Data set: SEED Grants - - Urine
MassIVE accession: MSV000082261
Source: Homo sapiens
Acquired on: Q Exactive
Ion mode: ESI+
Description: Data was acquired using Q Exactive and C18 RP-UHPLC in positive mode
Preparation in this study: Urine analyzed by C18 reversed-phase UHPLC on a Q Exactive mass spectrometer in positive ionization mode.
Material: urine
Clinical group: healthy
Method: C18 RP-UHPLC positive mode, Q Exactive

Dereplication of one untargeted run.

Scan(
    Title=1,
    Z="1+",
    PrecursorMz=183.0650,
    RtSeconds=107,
    peaks=[(107.0490,100,"C7H7O+ (loss of C2H4O3)"),(111.0439,38,"C6H7O2+ (loss of C3H4O2)"),(79.0543,14,"C6H7+"),(108.0523,14),(113.9635,5),(181.0509,4),(139.0753,4),(95.0490,3),(183.0652,3,"C9H11O4+ precursor"),(65.0389,3),(131.9740,3),(93.0334,2),(165.0544,2),(140.0408,2),(141.0249,2),(137.0233,2),(91.0542,2),(61.0400,2),(137.0960,2),(123.0802,1),(80.0577,1),(119.0856,1)]
)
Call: Composition C9H11O4+; not identified further. May be an in-source fragment.

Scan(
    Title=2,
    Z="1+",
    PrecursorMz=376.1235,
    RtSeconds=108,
    peaks=[(183.0650,100,"C9H11O4+"),(111.0439,37,"C6H7O2+"),(139.0752,17,"C8H11O2+"),(165.0545,13,"C9H9O3+"),(184.0682,4),(85.0284,3),(149.0595,3),(93.0334,2),(159.0288,2),(141.0176,2),(131.0337,1),(137.0232,1),(113.0233,1),(112.0473,1)]
)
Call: Likely formula C15H18O10 ([M+NH4]+, ion C15H22NO10+).

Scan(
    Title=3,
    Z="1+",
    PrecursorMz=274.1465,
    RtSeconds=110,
    peaks=[(135.1167,100,"C10H15+"),(107.0854,34,"C8H11+"),(93.0698,33,"C7H9+"),(153.1273,16,"C10H17O+"),(95.0854,11,"C7H11+"),(122.0269,7,"C3H8NO2S+"),(109.1010,7,"C8H13+"),(97.0647,5,"C6H9O+"),(136.1202,4),(69.0701,3),(183.0466,2),(79.0543,2),(91.0542,2),(256.1142,2),(111.0802,1),(274.1466,1,"C13H24NO3S+ precursor"),(167.0889,1),(133.1012,1),(88.0392,1),(119.0852,1),(239.1102,1),(61.0400,1)]
)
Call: Composition C13H24NO3S+; not identified further.

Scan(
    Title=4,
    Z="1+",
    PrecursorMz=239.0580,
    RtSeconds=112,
    peaks=[(180.0209,100,"C9H7ClNO+ (loss of C2H5NO)"),(222.0316,80,"C11H9ClNO2+ (loss of NH3)"),(157.0760,69,"C10H9N2+ (loss of CH3ClO2)"),(203.0813,63,"C11H11N2O2+ (loss of HCl)"),(130.0650,50,"C9H8N+"),(121.0646,26,"C8H9O+"),(205.0260,17),(193.0526,15,"C10H10ClN2+ (loss of CH2O2)"),(89.0597,14),(177.9672,10),(152.0258,9,"C8H7ClN+ (loss of C3H5NO2)"),(143.0727,8),(210.0049,7),(223.0353,7),(178.0409,6,"C10H9ClN+ (loss of CH3NO2)"),(220.0974,6),(102.0549,5,"C4H8NO2+"),(93.0699,5,"C7H9+"),(91.0542,5,"C7H7+"),(121.0840,5),(120.0654,5),(133.0858,5)]
)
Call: Likely formula C11H11ClN2O2 ([M+H]+, ion C11H12ClN2O2+).

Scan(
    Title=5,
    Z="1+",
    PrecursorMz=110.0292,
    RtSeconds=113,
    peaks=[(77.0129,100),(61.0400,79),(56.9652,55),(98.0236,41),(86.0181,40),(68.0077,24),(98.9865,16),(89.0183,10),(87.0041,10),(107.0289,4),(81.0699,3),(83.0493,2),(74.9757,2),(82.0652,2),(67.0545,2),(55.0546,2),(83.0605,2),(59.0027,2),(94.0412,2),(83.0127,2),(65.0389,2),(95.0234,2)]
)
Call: No annotation.

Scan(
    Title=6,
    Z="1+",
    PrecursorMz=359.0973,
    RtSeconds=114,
    peaks=[(183.0652,100,"C9H11O4+"),(111.0440,81,"C6H7O2+"),(149.0598,27,"C9H9O2+"),(139.0754,26,"C8H11O2+"),(165.0546,23,"C9H9O3+"),(121.0649,7,"C8H9O+"),(141.0180,5,"C6H5O4+"),(147.0438,5,"C9H7O2+"),(85.0286,5,"C4H5O2+"),(184.0684,5),(137.0232,4,"C7H5O3+"),(183.1006,4),(113.0233,4),(169.1335,4),(86.0964,4),(65.0390,3),(137.0960,3),(167.0701,3),(93.0334,3),(61.0400,3),(131.0335,3),(165.0912,3)]
)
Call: Likely formula C15H18O10 ([M+H]+, ion C15H19O10+). Class: Tannins.

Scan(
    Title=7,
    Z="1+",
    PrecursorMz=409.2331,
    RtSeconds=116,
    peaks=[(100.0756,100,"C5H10NO+"),(169.1335,71,"C9H17N2O+"),(391.2228,28,"C21H31N2O5+ (loss of H2O)"),(409.2332,24,"C21H33N2O6+ precursor"),(233.1202,8),(133.1010,7,"C10H13+"),(215.1092,4),(163.0753,4,"C10H11O2+"),(292.1541,3),(170.1382,3),(181.0860,3),(392.2265,3),(105.0698,3),(61.0400,3),(307.0080,2),(101.0791,2),(107.0856,2),(269.1501,2),(129.1022,2),(70.0655,2),(199.0960,1)]
)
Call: Ion C21H33N2O6+; neutral C21H32N2O6, RDBE 7; structure open.

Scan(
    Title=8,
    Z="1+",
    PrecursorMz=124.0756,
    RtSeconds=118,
    peaks=[(124.0756,100,"C7H10NO+ precursor"),(82.0652,53,"C5H8N+ (loss of C2H2O)"),(81.0700,32,"C6H9+ (loss of HNCO)"),(97.0760,22),(79.0544,19,"C6H7+ (loss of CH3NO)"),(96.0807,14,"C6H10N+ (loss of CO)"),(96.0681,14),(63.0442,11),(61.0400,11),(96.0443,10,"C5H6NO+ (loss of C2H4)"),(106.0651,8,"C7H8N+ (loss of H2O)"),(80.0495,5,"C5H6N+ (loss of C2H4O)"),(95.0492,4,"C6H7O+ (loss of CH3N)"),(67.0545,4,"C5H7+ (loss of C2H3NO)"),(95.0853,4),(69.0338,3,"C4H5O+ (loss of C3H5N)"),(107.0493,3,"C7H7O+ (loss of NH3)"),(83.0603,3),(107.0604,2),(95.0601,2),(55.0546,2),(83.0492,2)]
)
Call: Composition C7H10NO+; not identified further.

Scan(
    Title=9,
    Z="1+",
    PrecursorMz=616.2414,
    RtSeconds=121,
    peaks=[(122.0269,100,"C3H8NO2S+"),(255.1740,97,"C18H23O+"),(301.1787,28,"C19H25O3+"),(283.1693,27,"C19H23O2+"),(237.1640,20,"C18H21+"),(81.0700,11,"C6H9+"),(159.1172,10,"C12H15+"),(76.0216,8,"C2H6NS+"),(181.1008,7,"C14H13+"),(256.1770,6),(411.0798,6),(195.1164,6,"C15H15+"),(241.0750,5),(70.0655,5,"C4H8N+"),(105.0005,5,"C3H5O2S+"),(227.1792,5,"C17H23+"),(265.1582,3),(209.1317,3),(145.1009,3),(85.0285,3),(197.1325,3),(333.1515,2)]
)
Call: Likely formula C28H41NO12S ([M+H]+, ion C28H42NO12S+).

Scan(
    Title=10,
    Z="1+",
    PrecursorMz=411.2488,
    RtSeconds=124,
    peaks=[(100.0756,100,"C5H10NO+"),(169.1335,71,"C9H17N2O+"),(393.2384,27,"C21H33N2O5+ (loss of H2O)"),(411.2491,21,"C21H35N2O6+ precursor"),(170.1373,4),(101.0789,3),(294.1689,3),(394.2417,3),(281.0986,3),(72.0447,3),(70.0655,3),(280.1032,2),(129.1022,2),(61.0399,2),(84.0808,2),(178.0863,2),(269.1496,2),(191.0372,2),(193.0337,2),(279.1014,2),(166.0501,1)]
)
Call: Best ion formula, uncertain: C21H35N2O6+.

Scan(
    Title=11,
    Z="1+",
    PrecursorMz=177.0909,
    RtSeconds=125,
    peaks=[(177.0907,100,"C11H13O2+ precursor"),(146.0725,61,"C10H10O+•"),(121.0647,24,"C8H9O+ (loss of C3H4O)"),(135.0075,23),(117.0697,18,"C9H9+ (loss of C2H4O2)"),(116.9971,15),(90.9476,14),(162.0675,13,"C10H10O2+•"),(130.0650,13),(98.9865,10),(114.0371,7),(91.0543,7,"C7H7+ (loss of C4H6O2)"),(131.0851,7,"C10H11+ (loss of CH2O2)"),(147.0804,6,"C10H11O+ (loss of CH2O)"),(145.0646,6,"C10H9O+ (loss of CH4O)"),(149.0959,6,"C10H13O+ (loss of CO)"),(159.0644,6),(114.0914,5),(86.0966,5),(146.9612,5),(55.9348,5),(128.9506,5)]
)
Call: Composition C11H13O2+; not identified further.
Ranked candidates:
  3,4-dimethoxycinnamyl alcohol, COc1ccc(C=CCO)cc1OC as [M+H-H2O]+ (0.04)
  8-prop-2-enyl-3,4-dihydro-1,2-benzodioxine, C=CCc1cccc2c1OOCC2 as [M+H]+ (0.04)
  8-methoxy-3,4-dihydro-2H-azulen-1-one, COC1=CC=CCC2=C1C(=O)CC2 as [M+H]+ (0.03)
  something else (0.89)

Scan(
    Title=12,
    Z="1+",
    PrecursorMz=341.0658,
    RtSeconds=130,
    peaks=[(114.0372,100,"C5H8NS+"),(178.0354,59,"C6H12NOS2+"),(103.0388,16,"C4H7O3+"),(119.0524,10,"C5H11OS+"),(89.0597,10,"C4H9O2+"),(85.0286,8,"C4H5O2+"),(299.0902,8),(130.0499,8,"C5H8NO3+"),(99.0440,6,"C5H7O2+"),(212.0226,5,"C6H14NOS3+"),(133.0860,5,"C6H13O3+"),(55.0547,4,"C4H7+"),(122.0269,4,"C3H8NO2S+"),(87.0441,4,"C4H7O2+"),(114.0658,4),(136.0790,4),(148.0251,4),(98.0599,4),(88.0393,3),(89.0419,3),(70.0654,3),(72.0810,3)]
)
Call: Likely formula C11H20N2O4S3 ([M+H]+, ion C11H21N2O4S3+). Class: Carboxylic acids and derivatives.
Ranked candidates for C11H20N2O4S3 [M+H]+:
  Thujan-3-ol, CC(=O)NC(CSC(S)=NCCCC[S+](C)[O-])C(=O)O (0.49)
  something else (0.51)

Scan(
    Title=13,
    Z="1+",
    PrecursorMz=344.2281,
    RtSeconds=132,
    peaks=[(89.0597,100,"C4H9O2+"),(133.0858,62,"C6H13O3+"),(116.0705,39),(327.2008,28,"C14H31O8+ (loss of NH3)"),(95.0855,17,"C7H11+"),(85.0285,16,"C4H5O2+"),(177.1121,16,"C8H17O4+"),(201.1234,15),(113.0959,13,"C7H13O+"),(86.0964,9),(141.0911,8,"C8H13O2+"),(60.0812,7),(93.0697,6,"C7H9+"),(70.0654,6),(123.0803,5,"C8H11O+"),(144.1020,4),(165.0912,4),(183.1007,4),(99.0437,4),(163.0751,3),(87.0443,3),(159.1025,3)]
)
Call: Composition C14H34NO8+; not identified further. Class: Organooxygen compounds.

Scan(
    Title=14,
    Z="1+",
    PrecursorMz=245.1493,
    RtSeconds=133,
    peaks=[(130.0498,100,"C5H8NO3+"),(129.0658,33,"C5H9N2O2+"),(147.0763,31,"C5H11N2O3+ (loss of C6H10O)"),(84.0444,23,"C4H6NO+"),(116.1069,13,"C6H14NO+"),(83.0604,12,"C4H7N2+"),(71.0858,9,"C5H11+"),(99.0804,7,"C6H11O+"),(101.0709,7,"C4H9N2O+"),(86.0964,6),(210.1487,5),(198.1485,3),(131.0534,2),(228.1230,2,"C11H18NO4+ (loss of NH3)"),(245.1499,2,"C11H21N2O4+ precursor"),(227.1392,2,"C11H19N2O3+ (loss of H2O)"),(102.0549,2,"C4H8NO2+"),(228.1587,2),(192.1379,1),(163.0027,1),(199.1440,1,"C10H19N2O2+ (loss of CH2O2)")]
)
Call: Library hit: CCCCCC(=O)NC(CCC(N)=O)C(=O)O; C11H20N2O4; [M+H]+.

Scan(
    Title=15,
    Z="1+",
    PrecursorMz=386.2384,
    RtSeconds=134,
    peaks=[(103.0389,100,"C4H7O3+"),(89.0597,57,"C4H9O2+"),(133.0859,53,"C6H13O3+"),(341.1809,43,"C14H29O9+ (loss of C2H7N)"),(87.0441,23,"C4H7O2+"),(147.0648,14,"C6H11O4+"),(193.1208,12),(131.0701,12,"C6H11O3+"),(177.1120,11,"C8H17O4+"),(235.1181,11),(110.0597,9),(209.1153,9),(175.0963,8,"C8H15O4+"),(207.1225,8,"C9H19O5+"),(210.0766,7,"C10H12NO4+"),(386.2348,7,"C16H36NO9+ precursor"),(70.0654,7),(211.1315,7),(191.0918,7,"C8H15O5+"),(114.0374,7),(114.0662,6),(217.1550,6)]
)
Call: Likely formula C16H32O9 ([M+NH4]+, ion C16H36NO9+).
Ranked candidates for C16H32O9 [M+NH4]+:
  CCOC(=O)COCCOCCOCCOCCOCCOCCO (0.14)
  something else (0.86)

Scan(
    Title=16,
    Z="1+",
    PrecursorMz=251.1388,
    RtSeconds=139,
    peaks=[(148.1119,100,"C10H14N+"),(251.1391,81,"C13H19N2O3+ precursor"),(192.1017,65,"C11H14NO2+ (loss of C2H5NO)"),(146.0963,40,"C10H12N+"),(84.0808,37,"C5H10N+"),(134.0963,27,"C9H12N+"),(94.0651,25,"C6H8N+"),(120.0807,22,"C8H10N+"),(105.0334,14,"C7H5O+"),(130.0861,12,"C6H12NO2+"),(133.1012,10,"C10H13+"),(233.1171,10),(215.1077,9),(80.0496,8,"C5H6N+"),(82.0652,8,"C5H8N+"),(163.1229,8,"C10H15N2+ (loss of C3H4O3)"),(187.1115,7),(169.1012,7),(191.1059,6,"C12H15O2+ (loss of CH4N2O)"),(229.0387,6),(98.0962,6,"C6H12N+"),(105.0696,6,"C8H9+")]
)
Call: Composition C13H19N2O3+; not identified further.

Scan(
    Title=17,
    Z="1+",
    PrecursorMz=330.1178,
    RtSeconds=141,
    peaks=[(154.0861,100,"C8H12NO2+"),(85.0284,51,"C4H5O2+"),(123.0803,23,"C8H11O+"),(151.0753,19,"C9H11O2+"),(225.1121,11,"C12H17O4+"),(60.0812,10,"C3H10N+"),(95.0854,6,"C7H11+"),(169.0856,4),(105.0698,4),(155.0894,4),(144.1019,3),(81.0699,3),(253.1066,3),(136.0756,2),(141.0910,2),(114.0660,2),(229.0387,2),(123.1165,2),(253.1425,1),(151.1115,1),(133.0646,1),(271.1172,1)]
)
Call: Best ion formula, uncertain: C14H20NO8+.

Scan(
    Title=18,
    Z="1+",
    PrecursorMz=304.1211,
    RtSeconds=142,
    peaks=[(130.0650,100,"C9H8N+"),(165.0909,85,"C10H13O2+"),(85.0284,56,"C4H5O2+"),(147.0800,37,"C10H11O+"),(119.0854,33,"C9H11+"),(183.1014,26,"C10H15O3+"),(130.0503,25,"C5H8NO3+"),(129.0655,15),(125.0959,15,"C8H13O+"),(99.0804,14,"C6H11O+"),(158.0600,12,"C10H8NO+"),(143.1066,10,"C8H15O2+"),(93.0698,10,"C7H9+"),(60.0812,10,"C3H10N+"),(137.0959,9,"C9H13O+"),(81.0699,9,"C6H9+"),(100.0836,8),(122.0268,8,"C3H8NO2S+"),(287.0932,7),(86.0963,6,"C5H12N+"),(227.1278,6,"C12H19O4+ (loss of CH3NOS)"),(84.0444,6,"C4H6NO+")]
)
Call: Likely formula C13H21NO5S ([M+H]+, ion C13H22NO5S+).

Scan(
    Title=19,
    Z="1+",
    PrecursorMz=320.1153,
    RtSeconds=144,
    peaks=[(135.0803,100,"C9H11O+"),(163.0753,80,"C10H11O2+"),(181.0858,67,"C10H13O3+"),(320.1154,38,"C13H22NO6S+ precursor"),(199.0963,30,"C10H15O4+"),(284.0944,27,"C13H18NO4S+ (loss of 2 H2O)"),(144.0443,25,"C9H6NO+"),(117.0697,24,"C9H9+"),(122.0269,22,"C3H8NO2S+"),(274.1101,19,"C12H20NO4S+ (loss of CH2O2)"),(145.0646,18,"C10H9O+"),(93.0698,17,"C7H9+"),(107.0490,16,"C7H7O+"),(238.0893,14,"C12H16NO2S+ (loss of CH6O4)"),(256.0998,13,"C12H18NO3S+ (loss of CH2O2 + H2O)"),(91.0542,13,"C7H7+"),(107.0855,12,"C8H11+"),(153.0909,12,"C9H13O2+"),(74.0061,9,"C2H4NS+"),(121.0647,9,"C8H9O+"),(76.0218,8,"C2H6NS+"),(167.0524,8,"C9H11OS+")]
)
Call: Likely formula C13H21NO6S ([M+H]+, ion C13H22NO6S+). Class: Carboxylic acids and derivatives.

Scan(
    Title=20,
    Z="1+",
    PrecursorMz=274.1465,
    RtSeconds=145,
    peaks=[(135.1167,100,"C10H15+"),(107.0855,65,"C8H11+"),(93.0699,59,"C7H9+"),(257.1204,12,"C13H21O3S+ (loss of NH3)"),(153.1273,10,"C10H17O+"),(84.0809,9,"C5H10N+"),(116.0705,9,"C5H10NO2+"),(122.0271,9,"C3H8NO2S+"),(61.0401,8),(109.1011,7,"C8H13+"),(91.0541,7,"C7H7+"),(95.0856,6,"C7H11+"),(256.1368,6,"C13H22NO2S+ (loss of H2O)"),(97.0647,5,"C6H9O+"),(133.1014,5,"C10H13+"),(168.1378,5,"C10H18NO+"),(105.0701,4,"C8H9+"),(151.0755,4,"C9H11O2+"),(135.0805,4,"C9H11O+"),(81.0702,4),(167.0886,4),(79.0544,4)]
)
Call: Composition C13H24NO3S+; not identified further.

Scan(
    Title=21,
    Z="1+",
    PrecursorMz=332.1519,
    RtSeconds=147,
    peaks=[(130.0498,100,"C5H8NO3+"),(93.0698,66,"C7H9+"),(123.1167,20,"C9H15+"),(84.0444,18,"C4H6NO+"),(122.0269,17,"C3H8NO2S+"),(81.0700,15,"C6H9+"),(164.0375,10,"C5H10NO3S+"),(151.1117,9,"C10H15O+"),(88.0393,8,"C3H6NO2+"),(137.0596,6,"C8H9O2+"),(162.0219,6,"C5H8NO3S+"),(167.0888,6,"C10H15S+"),(133.1010,5,"C10H13+"),(314.1408,4,"C15H24NO4S+ (loss of H2O)"),(105.0697,3),(95.0491,3),(59.0495,3),(91.0542,3),(109.0648,3),(131.0533,3),(256.0996,2),(107.0854,2)]
)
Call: Likely formula C15H25NO5S ([M+H]+, ion C15H26NO5S+). Class: Carboxylic acids and derivatives.

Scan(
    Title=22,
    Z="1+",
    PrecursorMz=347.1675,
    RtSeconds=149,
    peaks=[(347.1670,100,"C14H28NaO8+ precursor"),(85.0284,9,"C4H5O2+"),(125.0960,6,"C8H13O+"),(99.0804,6,"C6H11O+"),(81.0700,6,"C6H9+"),(143.1066,5,"C8H15O2+"),(60.0812,4),(107.0854,4,"C8H11+"),(185.1171,3,"C10H17O3+"),(153.0544,3,"C8H9O3+"),(301.1173,3),(287.1005,3),(241.0973,3),(226.0863,3),(97.1011,2,"C7H13+"),(138.0548,2),(182.0808,2),(67.0545,2,"C5H7+"),(166.0498,2),(269.0914,2),(167.1064,2,"C10H15O2+"),(268.0964,2)]
)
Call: Likely formula C14H28O8 ([M+Na]+, ion C14H28NaO8+). This ion alone may not settle the call.

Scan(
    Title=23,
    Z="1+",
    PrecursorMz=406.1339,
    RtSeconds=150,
    peaks=[(213.0756,100,"C10H13O5+"),(141.0545,62,"C7H9O3+"),(85.0284,24,"C4H5O2+"),(195.0650,16,"C10H11O4+"),(169.0858,10,"C9H13O3+"),(126.0310,8),(227.1277,6,"C12H19O4+"),(185.0442,5,"C8H9O5+"),(125.0960,5,"C8H13O+"),(137.0596,5,"C8H9O2+"),(214.0791,4),(109.0283,4,"C6H5O2+"),(141.0182,4),(167.0338,3),(113.0232,3),(195.1379,3),(131.0337,3),(159.0287,2),(144.1018,2),(130.0862,2),(123.0439,2),(153.0181,2)]
)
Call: Likely formula C16H20O11 ([M+NH4]+, ion C16H24NO11+).

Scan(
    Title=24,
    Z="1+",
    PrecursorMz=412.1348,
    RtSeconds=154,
    peaks=[(176.0706,100,"C10H10NO2+"),(130.0651,57,"C9H8N+"),(61.0400,26),(177.0740,4),(201.1486,2),(235.0938,2),(133.1012,2),(137.1325,2),(131.0681,2),(172.0756,2),(218.0814,2),(81.0700,2),(123.1169,2),(93.0698,1),(141.0182,1),(141.1276,1),(100.0759,1)]
)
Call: Ion C17H22N3O9+; neutral C17H21N3O9, RDBE 9; structure open.

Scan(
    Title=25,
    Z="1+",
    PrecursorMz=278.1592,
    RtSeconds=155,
    peaks=[(225.1121,100,"C12H17O4+ (loss of 2 H2O + NH3)"),(243.1223,91,"C12H19O5+ (loss of H2O + NH3)"),(125.0596,46,"C7H9O2+"),(207.1014,41,"C12H15O3+ (loss of H9NO3)"),(161.0959,34,"C11H13O+"),(189.0909,26,"C12H13O2+ (loss of H11NO4)"),(179.1065,23,"C11H15O2+ (loss of CH9NO4)"),(143.0702,20,"C7H11O3+"),(165.0909,18,"C10H13O2+"),(130.0498,17),(119.0854,17,"C9H11+"),(183.1015,15,"C10H15O3+ (loss of C2H9NO3)"),(109.0283,14,"C6H5O2+"),(133.1011,11,"C10H13+"),(147.0804,10,"C10H11O+"),(69.0701,10,"C5H9+"),(84.0444,8),(137.0960,8,"C9H13O+"),(120.0807,8),(97.0647,7,"C6H9O+"),(111.0438,6,"C6H7O2+"),(244.1259,5)]
)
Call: Composition C12H24NO6+; not identified further.
